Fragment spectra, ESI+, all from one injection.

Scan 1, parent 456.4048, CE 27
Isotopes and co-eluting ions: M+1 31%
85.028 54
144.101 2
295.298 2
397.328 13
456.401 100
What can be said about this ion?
Lipid: CAR 20:0 (C27H53NO4, [M+H]+). tR 6.7 min.
Fragment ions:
- 85.028 C4H5O2+
- 144.101 C7H14NO2+
- 397.328 C24H45O4+
- 456.401 precursor

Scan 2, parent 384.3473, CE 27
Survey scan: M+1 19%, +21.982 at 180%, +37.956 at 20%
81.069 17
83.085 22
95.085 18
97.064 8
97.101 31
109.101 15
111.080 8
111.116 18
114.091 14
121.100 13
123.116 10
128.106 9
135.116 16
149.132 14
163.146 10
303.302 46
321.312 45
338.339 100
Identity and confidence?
Likely formula C23H45NO3 ([M+H]+, ion C23H46NO3+). Estimated probability 0.98. tR 6.5 min.
Fragment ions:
- 81.069 C6H9+
- 83.085 C6H11+
- 95.085 C7H11+
- 97.064 C6H9O+
- 97.101 C7H13+
- 109.101 C8H13+
- 111.080 C7H11O+
- 111.116 C8H15+
- 114.091 C6H12NO+
- 121.100 C9H13+
- 123.116 C9H15+
- 128.106 C7H14NO+
- 135.116 C10H15+
- 149.132 C11H17+
- 163.146 C12H19+
- 303.302 C22H39+
- 321.312 C22H41O+
- 338.339 C22H44NO+
Candidates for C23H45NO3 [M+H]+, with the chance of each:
- 14% 23-amino-23-oxotricosanoic acid, NC(=O)CCCCCCCCCCCCCCCCCCCCCC(=O)O
- 86% not listed

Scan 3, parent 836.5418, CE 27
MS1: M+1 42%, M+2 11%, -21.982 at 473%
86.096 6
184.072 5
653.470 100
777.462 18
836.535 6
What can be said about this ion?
Composition C44H80NNaO10P+; not identified further. Another ion of the same compound would help confirm this. Estimated probability 0.91. tR 6.4 min.
Fragment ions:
- 86.096 C5H12N+
- 777.462 C41H71NaO10P+
- 836.535 precursor

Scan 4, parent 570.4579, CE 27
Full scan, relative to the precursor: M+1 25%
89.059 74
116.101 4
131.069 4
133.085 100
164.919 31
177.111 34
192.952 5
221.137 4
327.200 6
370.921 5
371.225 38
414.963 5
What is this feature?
Likely formula C29H60O9 ([M+NH4]+, ion C29H64NO9+). Estimated probability 0.93. tR 6.7 min.
Fragment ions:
- 89.059 C4H9O2+
- 133.085 C6H13O3+
- 177.111 C8H17O4+
- 221.137 C10H21O5+
- 327.200 C14H31O8+
- 371.225 C16H35O9+
Candidates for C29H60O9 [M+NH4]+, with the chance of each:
- 26% CCCCCCCCCCCC(C)OCCOCCOCCOCCOCCOCCOCCOCCO
- 14% CCCCCCCCCCCCCOCCOCCOCCOCCOCCOCCOCCOCCO
- 4% CCCCCCCCCCC(CC)OCCOCCOCCOCCOCCOCCOCCOCCO (in silico)
- 3% CCCCCCC(CCCCCC)OCCOCCOCCOCCOCCOCCOCCOCCO (in silico)
- 53% not listed

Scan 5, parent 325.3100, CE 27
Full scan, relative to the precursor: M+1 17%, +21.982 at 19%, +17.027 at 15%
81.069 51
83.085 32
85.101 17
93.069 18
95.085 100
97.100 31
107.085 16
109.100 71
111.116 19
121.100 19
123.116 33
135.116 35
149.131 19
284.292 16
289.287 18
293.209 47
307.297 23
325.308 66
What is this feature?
Composition C21H41O2+; not identified further. Estimated probability 1.00. tR 6.7 min.
Fragment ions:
- 81.069 C6H9+
- 83.085 C6H11+
- 85.101 C6H13+
- 93.069 C7H9+
- 95.085 C7H11+
- 97.100 C7H13+
- 107.085 C8H11+
- 109.100 C8H13+
- 111.116 C8H15+
- 121.100 C9H13+
- 123.116 C9H15+
- 135.116 C10H15+
- 149.131 C11H17+
- 289.287 C21H37+
- 307.297 C21H39O+
- 325.308 precursor

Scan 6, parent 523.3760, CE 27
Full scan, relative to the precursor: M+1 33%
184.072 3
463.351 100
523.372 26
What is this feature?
Likely formula C32H52O4 ([M+Na]+, ion C32H52NaO4+). Estimated probability 0.94. tR 6.4 min.
Fragment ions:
- 463.351 C30H48NaO2+
- 523.372 precursor

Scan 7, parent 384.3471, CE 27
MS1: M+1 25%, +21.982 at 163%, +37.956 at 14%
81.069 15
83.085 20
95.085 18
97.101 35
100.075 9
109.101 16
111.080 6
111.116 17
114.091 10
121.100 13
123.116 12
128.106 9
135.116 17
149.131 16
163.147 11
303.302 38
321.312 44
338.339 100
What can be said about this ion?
Likely formula C23H45NO3 ([M+H]+, ion C23H46NO3+). Estimated probability 0.93. tR 6.7 min.
Fragment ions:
- 81.069 C6H9+
- 83.085 C6H11+
- 95.085 C7H11+
- 97.101 C7H13+
- 100.075 C5H10NO+
- 109.101 C8H13+
- 111.080 C7H11O+
- 111.116 C8H15+
- 114.091 C6H12NO+
- 121.100 C9H13+
- 123.116 C9H15+
- 128.106 C7H14NO+
- 135.116 C10H15+
- 149.131 C11H17+
- 163.147 C12H19+
- 303.302 C22H39+
- 321.312 C22H41O+
- 338.339 C22H44NO+
Candidates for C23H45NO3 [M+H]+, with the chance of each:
- 13% 23-amino-23-oxotricosanoic acid, NC(=O)CCCCCCCCCCCCCCCCCCCCCC(=O)O
- 87% not listed

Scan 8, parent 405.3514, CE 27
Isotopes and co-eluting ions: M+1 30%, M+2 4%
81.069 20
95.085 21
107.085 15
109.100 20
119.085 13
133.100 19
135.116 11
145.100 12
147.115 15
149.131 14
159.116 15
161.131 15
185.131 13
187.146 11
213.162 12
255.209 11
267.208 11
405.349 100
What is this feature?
Composition C30H45+; not identified further. Estimated probability 0.98. tR 6.5 min.
Fragment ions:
- 81.069 C6H9+
- 95.085 C7H11+
- 107.085 C8H11+
- 109.100 C8H13+
- 119.085 C9H11+
- 133.100 C10H13+
- 135.116 C10H15+
- 145.100 C11H13+
- 147.115 C11H15+
- 149.131 C11H17+
- 159.116 C12H15+
- 161.131 C12H17+
- 185.131 C14H17+
- 187.146 C14H19+
- 213.162 C16H21+
- 255.209 C19H27+
- 267.208 C20H27+
- 405.349 precursor
Candidates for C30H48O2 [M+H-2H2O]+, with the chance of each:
- 11% Ganodermadiol, CC(=CCCC(C)C1CCC2(C)C3=CCC4C(C)(CCC(O)C4(C)C)C3=CCC12C)CO
- 89% not listed

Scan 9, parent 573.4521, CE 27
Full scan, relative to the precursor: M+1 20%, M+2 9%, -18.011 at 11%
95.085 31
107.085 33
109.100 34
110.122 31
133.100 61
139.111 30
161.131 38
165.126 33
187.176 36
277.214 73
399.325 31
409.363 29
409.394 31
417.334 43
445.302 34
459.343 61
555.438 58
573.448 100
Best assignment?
Tentative composition C36H61O5+. Estimated probability 0.70. tR 6.5 min.
Fragment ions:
- 95.085 C7H11+
- 107.085 C8H11+
- 109.100 C8H13+
- 133.100 C10H13+
- 139.111 C9H15O+
- 161.131 C12H17+
- 165.126 C11H17O+
- 277.214 C18H29O2+
- 417.334 C27H45O3+
- 459.343 C29H47O4+
- 555.438 C36H59O4+
- 573.448 precursor

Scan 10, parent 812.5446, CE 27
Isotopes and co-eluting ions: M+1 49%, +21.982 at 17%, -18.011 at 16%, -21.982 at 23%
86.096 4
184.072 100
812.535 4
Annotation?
Composition C44H79NO10P+; not identified further. Estimated probability 0.97. tR 6.5 min.
Fragment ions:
- 184.072 C5H15NO4P+
- 812.535 precursor

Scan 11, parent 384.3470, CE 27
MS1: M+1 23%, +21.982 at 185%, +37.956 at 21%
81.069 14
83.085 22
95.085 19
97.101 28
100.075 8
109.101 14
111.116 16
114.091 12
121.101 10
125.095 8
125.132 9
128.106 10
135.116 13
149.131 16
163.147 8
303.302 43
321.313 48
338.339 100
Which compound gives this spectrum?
Likely formula C23H45NO3 ([M+H]+, ion C23H46NO3+). Estimated probability 0.93. tR 6.6 min.
Fragment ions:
- 81.069 C6H9+
- 83.085 C6H11+
- 95.085 C7H11+
- 97.101 C7H13+
- 100.075 C5H10NO+
- 109.101 C8H13+
- 111.116 C8H15+
- 114.091 C6H12NO+
- 121.101 C9H13+
- 125.095 C8H13O+
- 125.132 C9H17+
- 128.106 C7H14NO+
- 135.116 C10H15+
- 149.131 C11H17+
- 163.147 C12H19+
- 303.302 C22H39+
- 321.313 C22H41O+
- 338.339 C22H44NO+
Candidates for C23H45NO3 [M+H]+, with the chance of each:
- 13% 23-amino-23-oxotricosanoic acid, NC(=O)CCCCCCCCCCCCCCCCCCCCCC(=O)O
- 87% not listed

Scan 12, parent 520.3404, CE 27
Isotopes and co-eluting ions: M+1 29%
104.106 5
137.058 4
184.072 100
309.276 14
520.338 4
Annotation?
Lipid: LPC 18:2 (C26H50NO7P, [M+H]+). tR 6.4 min.
Fragment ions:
- 104.106 C5H14NO+
- 137.058 C8H9O2+
- 184.072 C5H15NO4P+
- 309.276 C20H37O2+
- 520.338 precursor

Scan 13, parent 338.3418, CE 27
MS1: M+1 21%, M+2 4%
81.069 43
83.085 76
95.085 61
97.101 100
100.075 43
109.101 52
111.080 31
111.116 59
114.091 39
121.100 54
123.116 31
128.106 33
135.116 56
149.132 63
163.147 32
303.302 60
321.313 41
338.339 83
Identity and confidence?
Composition C22H44NO+; not identified further. Estimated probability 1.00. tR 6.5 min.
Fragment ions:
- 81.069 C6H9+
- 83.085 C6H11+
- 95.085 C7H11+
- 97.101 C7H13+
- 100.075 C5H10NO+
- 109.101 C8H13+
- 111.080 C7H11O+
- 111.116 C8H15+
- 114.091 C6H12NO+
- 121.100 C9H13+
- 123.116 C9H15+
- 128.106 C7H14NO+
- 135.116 C10H15+
- 149.132 C11H17+
- 163.147 C12H19+
- 303.302 C22H39+
- 321.313 C22H41O+
- 338.339 precursor

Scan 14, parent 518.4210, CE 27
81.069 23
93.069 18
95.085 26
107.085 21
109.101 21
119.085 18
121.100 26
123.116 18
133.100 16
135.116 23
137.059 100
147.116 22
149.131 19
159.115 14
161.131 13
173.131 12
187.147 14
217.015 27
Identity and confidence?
Likely formula C32H52O4 ([M+NH4]+, ion C32H56NO4+). Estimated probability 0.94. tR 6.5 min.
Fragment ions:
- 81.069 C6H9+
- 93.069 C7H9+
- 95.085 C7H11+
- 107.085 C8H11+
- 109.101 C8H13+
- 119.085 C9H11+
- 121.100 C9H13+
- 123.116 C9H15+
- 133.100 C10H13+
- 135.116 C10H15+
- 137.059 C8H9O2+
- 147.116 C11H15+
- 149.131 C11H17+
- 159.115 C12H15+
- 161.131 C12H17+
- 173.131 C13H17+
- 187.147 C14H19+

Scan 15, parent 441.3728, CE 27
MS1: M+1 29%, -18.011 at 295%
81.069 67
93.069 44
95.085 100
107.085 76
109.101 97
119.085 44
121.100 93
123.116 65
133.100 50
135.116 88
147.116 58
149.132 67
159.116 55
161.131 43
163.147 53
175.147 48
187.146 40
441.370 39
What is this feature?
Composition C30H49O2+; not identified further. Estimated probability 1.00. tR 6.6 min.
Fragment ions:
- 81.069 C6H9+
- 93.069 C7H9+
- 95.085 C7H11+
- 107.085 C8H11+
- 109.101 C8H13+
- 119.085 C9H11+
- 121.100 C9H13+
- 123.116 C9H15+
- 133.100 C10H13+
- 135.116 C10H15+
- 147.116 C11H15+
- 149.132 C11H17+
- 159.116 C12H15+
- 161.131 C12H17+
- 163.147 C12H19+
- 175.147 C13H19+
- 187.146 C14H19+
- 441.370 precursor
Candidates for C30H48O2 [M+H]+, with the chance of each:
- 8% allobetulone, CC1(C)CCC23CCC4(C)C(CCC5C6(C)CCC(=O)C(C)(C)C6CCC54C)C2C1OC3
- 4% Betulinaldehyde, C=C(C)C1CCC2(C=O)CCC3(C)C(CCC4C5(C)CCC(O)C(C)(C)C5CCC43C)C12
- 4% CC1(C)CCC23CCC4(C)C(CCC5C6(C)C(=O)CCC(C)(C)C6CCC54C)C2C1OC3
- 3% C=C(C=O)C1CCC2(C)CCC3(C)C(CCC4C5(C)CCC(O)C(C)(C)C5CCC43C)C12
- 81% not listed

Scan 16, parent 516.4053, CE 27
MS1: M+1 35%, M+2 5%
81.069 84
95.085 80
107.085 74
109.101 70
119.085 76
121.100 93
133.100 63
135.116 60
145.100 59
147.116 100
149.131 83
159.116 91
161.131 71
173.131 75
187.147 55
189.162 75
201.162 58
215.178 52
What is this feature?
Likely formula C32H50O4 ([M+NH4]+, ion C32H54NO4+). Estimated probability 0.92. tR 6.5 min.
Fragment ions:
- 81.069 C6H9+
- 95.085 C7H11+
- 107.085 C8H11+
- 109.101 C8H13+
- 119.085 C9H11+
- 121.100 C9H13+
- 133.100 C10H13+
- 135.116 C10H15+
- 145.100 C11H13+
- 147.116 C11H15+
- 149.131 C11H17+
- 159.116 C12H15+
- 161.131 C12H17+
- 173.131 C13H17+
- 187.147 C14H19+
- 189.162 C14H21+
- 201.162 C15H21+
- 215.178 C16H23+

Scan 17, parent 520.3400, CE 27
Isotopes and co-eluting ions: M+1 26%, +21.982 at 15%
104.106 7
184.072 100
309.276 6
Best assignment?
Lipid: LPC 18:2 (C26H50NO7P, [M+H]+). tR 6.6 min.
Fragment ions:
- 104.106 C5H14NO+
- 184.072 C5H15NO4P+
- 309.276 C20H37O2+

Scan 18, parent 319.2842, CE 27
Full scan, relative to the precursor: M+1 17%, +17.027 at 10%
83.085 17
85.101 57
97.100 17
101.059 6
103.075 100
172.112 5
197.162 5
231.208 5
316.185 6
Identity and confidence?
Likely formula C18H38O4 ([M+H]+, ion C18H39O4+). Likely class: Organooxygen compounds. Estimated probability 0.95. tR 6.6 min.
Fragment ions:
- 83.085 C6H11+
- 85.101 C6H13+
- 97.100 C7H13+
- 101.059 C5H9O2+
- 103.075 C5H11O2+
- 231.208 C17H27+
Candidates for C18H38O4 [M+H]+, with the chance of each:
- 11% 1-[2-[2-(2-methoxyethoxy)ethoxy]ethoxy]undecane, CCCCCCCCCCCOCCOCCOCCOC
- 89% not listed

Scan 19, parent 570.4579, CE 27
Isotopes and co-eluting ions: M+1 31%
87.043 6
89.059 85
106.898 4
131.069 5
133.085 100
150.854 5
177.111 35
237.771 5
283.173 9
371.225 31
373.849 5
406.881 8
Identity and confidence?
Likely formula C29H60O9 ([M+NH4]+, ion C29H64NO9+). Estimated probability 0.95. tR 6.5 min.
Fragment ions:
- 87.043 C4H7O2+
- 89.059 C4H9O2+
- 131.069 C6H11O3+
- 133.085 C6H13O3+
- 177.111 C8H17O4+
- 283.173 C12H27O7+
- 371.225 C16H35O9+
Candidates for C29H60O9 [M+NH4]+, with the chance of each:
- 26% CCCCCCCCCCCC(C)OCCOCCOCCOCCOCCOCCOCCOCCO
- 14% CCCCCCCCCCCCCOCCOCCOCCOCCOCCOCCOCCOCCO
- 4% CCCCCCCCCCC(CC)OCCOCCOCCOCCOCCOCCOCCOCCO (in silico)
- 3% CCCCCCC(CCCCCC)OCCOCCOCCOCCOCCOCCOCCOCCO (in silico)
- 53% not listed

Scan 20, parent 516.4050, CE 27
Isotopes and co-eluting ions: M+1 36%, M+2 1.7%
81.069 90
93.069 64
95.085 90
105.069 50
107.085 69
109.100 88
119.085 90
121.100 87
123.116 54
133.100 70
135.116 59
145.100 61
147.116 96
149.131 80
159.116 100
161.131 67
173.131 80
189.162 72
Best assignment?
Likely formula C32H50O4 ([M+NH4]+, ion C32H54NO4+). Estimated probability 0.92. tR 6.6 min.
Fragment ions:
- 81.069 C6H9+
- 93.069 C7H9+
- 95.085 C7H11+
- 105.069 C8H9+
- 107.085 C8H11+
- 109.100 C8H13+
- 119.085 C9H11+
- 121.100 C9H13+
- 123.116 C9H15+
- 133.100 C10H13+
- 135.116 C10H15+
- 145.100 C11H13+
- 147.116 C11H15+
- 149.131 C11H17+
- 159.116 C12H15+
- 161.131 C12H17+
- 173.131 C13H17+
- 189.162 C14H21+

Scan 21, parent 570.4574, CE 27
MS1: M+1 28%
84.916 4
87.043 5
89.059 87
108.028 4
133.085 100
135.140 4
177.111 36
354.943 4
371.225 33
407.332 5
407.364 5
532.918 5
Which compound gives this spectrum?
Likely formula C29H60O9 ([M+NH4]+, ion C29H64NO9+). Estimated probability 0.94. tR 6.6 min.
Fragment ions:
- 87.043 C4H7O2+
- 89.059 C4H9O2+
- 133.085 C6H13O3+
- 177.111 C8H17O4+
- 371.225 C16H35O9+
Candidates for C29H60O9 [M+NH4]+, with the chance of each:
- 26% CCCCCCCCCCCC(C)OCCOCCOCCOCCOCCOCCOCCOCCO
- 14% CCCCCCCCCCCCCOCCOCCOCCOCCOCCOCCOCCOCCO
- 4% CCCCCCCCCCC(CC)OCCOCCOCCOCCOCCOCCOCCOCCO (in silico)
- 3% CCCCCCC(CCCCCC)OCCOCCOCCOCCOCCOCCOCCOCCO (in silico)
- 53% not listed

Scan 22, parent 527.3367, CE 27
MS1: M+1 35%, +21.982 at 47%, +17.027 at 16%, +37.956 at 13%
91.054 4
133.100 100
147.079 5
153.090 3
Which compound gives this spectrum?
Likely formula C32H46O6 ([M+H]+, ion C32H47O6+). Estimated probability 0.78. tR 6.7 min.
Fragment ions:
- 91.054 C7H7+
- 133.100 C10H13+
- 147.079 C10H11O+

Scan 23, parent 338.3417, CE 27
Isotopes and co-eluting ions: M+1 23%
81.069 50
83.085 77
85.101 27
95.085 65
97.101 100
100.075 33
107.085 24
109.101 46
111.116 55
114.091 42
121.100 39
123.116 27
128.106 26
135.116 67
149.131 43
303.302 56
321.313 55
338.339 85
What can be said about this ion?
Composition C22H44NO+; not identified further. Likely class: Fatty Acyls. Possibly formed in the source. Estimated probability 1.00. tR 6.6 min.
Fragment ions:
- 81.069 C6H9+
- 83.085 C6H11+
- 85.101 C6H13+
- 95.085 C7H11+
- 97.101 C7H13+
- 100.075 C5H10NO+
- 107.085 C8H11+
- 109.101 C8H13+
- 111.116 C8H15+
- 114.091 C6H12NO+
- 121.100 C9H13+
- 123.116 C9H15+
- 128.106 C7H14NO+
- 135.116 C10H15+
- 149.131 C11H17+
- 303.302 C22H39+
- 321.313 C22H41O+
- 338.339 precursor

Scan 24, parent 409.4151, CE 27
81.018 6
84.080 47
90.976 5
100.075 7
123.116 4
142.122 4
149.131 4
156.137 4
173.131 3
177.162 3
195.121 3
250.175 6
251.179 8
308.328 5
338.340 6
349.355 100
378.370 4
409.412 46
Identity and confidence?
Composition C26H53N2O+; not identified further. Estimated probability 0.95. tR 6.6 min.
Fragment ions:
- 84.080 C5H10N+
- 100.075 C5H10NO+
- 308.328 C21H42N+
- 338.340 C22H44NO+
- 349.355 C23H45N2+
- 378.370 C25H48NO+
- 409.412 precursor

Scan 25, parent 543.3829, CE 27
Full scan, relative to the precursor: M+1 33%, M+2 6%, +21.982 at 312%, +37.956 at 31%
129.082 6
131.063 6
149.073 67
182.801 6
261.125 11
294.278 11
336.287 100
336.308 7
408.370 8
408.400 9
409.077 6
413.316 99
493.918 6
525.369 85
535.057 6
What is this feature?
Likely formula C29H54N2O5S ([M+H]+, ion C29H55N2O5S+). Estimated probability 0.94. tR 6.7 min.
Fragment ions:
- 131.063 C5H11N2S+
- 149.073 C5H13N2OS+
- 294.278 C19H36NO+
- 336.287 C21H38NO2+
- 413.316 C23H45N2O2S+
- 525.369 C29H53N2O4S+
Candidates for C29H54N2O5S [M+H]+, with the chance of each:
- 17% CCCCCCCCC=CCCCCCCCC(=O)SCCNC(=O)CCNC(=O)C(O)C(C)(C)CO (in silico)
- 83% not listed

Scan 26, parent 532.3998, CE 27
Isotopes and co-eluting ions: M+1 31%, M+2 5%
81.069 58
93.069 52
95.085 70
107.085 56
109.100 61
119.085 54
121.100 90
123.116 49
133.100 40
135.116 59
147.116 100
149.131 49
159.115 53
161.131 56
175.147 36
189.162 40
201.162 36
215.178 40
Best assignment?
Composition C32H54NO5+; not identified further. Estimated probability 1.00. tR 6.4 min.
Fragment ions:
- 81.069 C6H9+
- 93.069 C7H9+
- 95.085 C7H11+
- 107.085 C8H11+
- 109.100 C8H13+
- 119.085 C9H11+
- 121.100 C9H13+
- 123.116 C9H15+
- 133.100 C10H13+
- 135.116 C10H15+
- 147.116 C11H15+
- 149.131 C11H17+
- 159.115 C12H15+
- 161.131 C12H17+
- 175.147 C13H19+
- 189.162 C14H21+
- 201.162 C15H21+
- 215.178 C16H23+

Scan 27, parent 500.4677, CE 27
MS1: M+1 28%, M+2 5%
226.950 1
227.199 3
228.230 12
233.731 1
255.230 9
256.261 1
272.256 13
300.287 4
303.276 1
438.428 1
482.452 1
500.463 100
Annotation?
Tentative composition C30H62NO4+. Estimated probability 0.53. tR 6.7 min.
Fragment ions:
- 227.199 C14H27O2+
- 228.230 C14H30NO+
- 255.230 C16H31O2+
- 272.256 C16H34NO2+
- 300.287 C18H38NO2+
- 438.428 C28H56NO2+
- 482.452 C30H60NO3+
- 500.463 precursor

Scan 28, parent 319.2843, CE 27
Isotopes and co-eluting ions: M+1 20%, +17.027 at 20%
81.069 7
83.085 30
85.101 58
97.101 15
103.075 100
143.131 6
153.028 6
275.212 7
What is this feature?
Likely formula C18H38O4 ([M+H]+, ion C18H39O4+). Likely class: Organooxygen compounds. Estimated probability 0.95. tR 6.5 min.
Fragment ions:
- 81.069 C6H9+
- 83.085 C6H11+
- 85.101 C6H13+
- 97.101 C7H13+
- 103.075 C5H11O2+
Candidates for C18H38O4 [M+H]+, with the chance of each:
- 11% 1-[2-[2-(2-methoxyethoxy)ethoxy]ethoxy]undecane, CCCCCCCCCCCOCCOCCOCCOC
- 89% not listed

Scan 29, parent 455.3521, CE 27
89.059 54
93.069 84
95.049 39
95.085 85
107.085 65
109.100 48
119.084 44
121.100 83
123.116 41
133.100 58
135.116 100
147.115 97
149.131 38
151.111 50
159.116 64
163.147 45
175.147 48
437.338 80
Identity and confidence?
Composition C30H47O3+; not identified further. Estimated probability 0.99. tR 6.5 min.
Fragment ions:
- 93.069 C7H9+
- 95.049 C6H7O+
- 95.085 C7H11+
- 107.085 C8H11+
- 109.100 C8H13+
- 119.084 C9H11+
- 121.100 C9H13+
- 123.116 C9H15+
- 133.100 C10H13+
- 135.116 C10H15+
- 147.115 C11H15+
- 149.131 C11H17+
- 151.111 C10H15O+
- 159.116 C12H15+
- 163.147 C12H19+
- 175.147 C13H19+
- 437.338 C30H45O2+
Candidates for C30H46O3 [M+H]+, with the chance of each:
- 10% Betulonic acid, C=C(C)C1CCC2(C(=O)O)CCC3(C)C(CCC4C5(C)CCC(=O)C(C)(C)C5CCC43C)C12
- 90% not listed

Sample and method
Source: Helicoverpa armigera
MS platform: Thermo Fusion Tribrid Orbitrap
Time: late response (48 h)
Medium: artificial diet
Material: whole larvae
Method: positive mode
Treatment: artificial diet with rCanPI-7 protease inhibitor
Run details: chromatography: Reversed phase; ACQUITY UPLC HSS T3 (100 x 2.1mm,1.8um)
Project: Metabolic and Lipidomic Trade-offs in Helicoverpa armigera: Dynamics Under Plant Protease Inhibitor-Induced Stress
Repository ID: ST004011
